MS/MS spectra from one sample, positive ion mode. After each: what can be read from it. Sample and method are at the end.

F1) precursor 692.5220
- 551.504:100 <C35H67O4+ loss of C2H8NO4P>
- 552.505:33
- 553.506:20
- 313.273:18 <C19H37O3+>
- 109.098:13
- 239.236:11 <C16H31O+>
- 549.480:9
- 95.085:8 <C7H11+>
- 239.949:8
- 282.273:8
- 258.102:8
- 551.564:7
- 289.091:7
- 172.130:7
- 282.181:7 <C12H29NO4P+>
- 99.118:7
- 194.115:7
- 84.886:7
- 96.092:7
- 153.106:7
- 247.164:7
- 408.115:7
- 564.471:7 <C31H67NO5P+ loss of C6H8O3>
- 133.086:6
- 103.039:6 <C4H7O3+>
- 550.756:6
- 309.896:6
- 628.152:6
phosphatidylethanolamine; PE 32:0; C37H74NO8P; [M+H]+. RT 753 s.

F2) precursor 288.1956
- 288.196:100 <C18H26NO2+ precursor>
- 175.062:83 <C10H9NO2+•>
- 188.068:26
- 146.060:19 <C9H8NO+ loss of C9H18O>
- 202.087:16 <C12H12NO2+ loss of C6H14>
- 286.174:13
- 147.067:12 <C9H9NO+•>
- 124.085:12
- 186.055:11
- 200.068:8
- 214.091:8
- 189.075:7
- 176.068:7
- 172.084:6
- 84.043:6
- 166.105:6
- 201.097:6
- 200.110:5
- 186.079:5
- 96.881:5
- 174.055:5 <C10H8NO2+ loss of C8H18>
- 175.101:5
- 104.050:5 <C7H6N+ loss of C11H20O2>
- 169.102:5 <C13H13+ loss of C5H13NO2>
- 206.157:5
- 259.137:5
- 117.059:4
- 177.071:4
The ion is C18H26NO2+. RT 780 s.

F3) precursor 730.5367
- 589.518:100 <C38H69O4+ loss of C2H8NO4P>
- 590.521:42
- 184.073:29 <C5H15NO4P+>
- 591.521:17
- 185.082:10
- 294.277:9 <C19H36NO+>
- 121.100:7 <C9H13+>
- 727.516:6
- 137.130:6
- 146.983:6 <C4H4O4P+>
- 149.128:5
- 325.270:5
- 97.102:5 <C7H13+>
- 280.263:5 <C18H34NO+>
- 123.122:5
- 124.115:5
- 165.168:5
- 120.977:5
- 107.083:4
- 551.489:4
- 338.968:4
- 694.533:4
- 265.254:4 <C18H33O+>
- 151.150:4
- 366.130:4
- 590.657:4
- 630.311:4
- 543.501:4
The ion is C40H77NO8P+. Class: Glycerophospholipids. RT 795 s.

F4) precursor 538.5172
- 264.269:100 <C18H34N+>
- 265.271:32
- 266.282:18 <C18H36N+>
- 282.277:17 <C18H36NO+>
- 328.226:14
- 178.169:11
- 254.254:11
- 301.248:11
- 256.262:10 <C16H34NO+>
- 95.085:10 <C7H11+>
- 200.238:10 <C13H30N+>
- 265.175:10
- 148.983:10
- 101.073:9
- 152.146:9
- 247.240:9 <C18H31+>
- 298.340:9
- 535.325:9
- 81.068:9
- 139.119:8
- 127.078:8
- 253.263:8
- 327.190:8
- 497.432:8
- 93.910:8
- 249.181:8
- 257.186:8
- 248.119:7
Cer 18:1;O2/16:0, C34H67NO3, [M+H]+; ceramide by its class-specific fragments. Double-bond positions are not determined. RT 784 s.

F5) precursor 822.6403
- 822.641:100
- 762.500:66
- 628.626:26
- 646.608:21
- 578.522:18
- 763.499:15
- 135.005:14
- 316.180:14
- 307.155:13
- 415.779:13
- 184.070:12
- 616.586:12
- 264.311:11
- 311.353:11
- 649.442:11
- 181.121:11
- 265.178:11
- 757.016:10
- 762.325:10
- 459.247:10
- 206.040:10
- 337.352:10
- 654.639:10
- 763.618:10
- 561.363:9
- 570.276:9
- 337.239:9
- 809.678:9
No confident match or formula. RT 771 s.

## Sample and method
Organism: Pseudomonas aeruginosa
Instrument: maXis
This injection: treatment: no bicarbonate (control); strain: PACF09
Study: Bicarbonate and Pseudomonas 3D
Tags: 3D Microbial culture
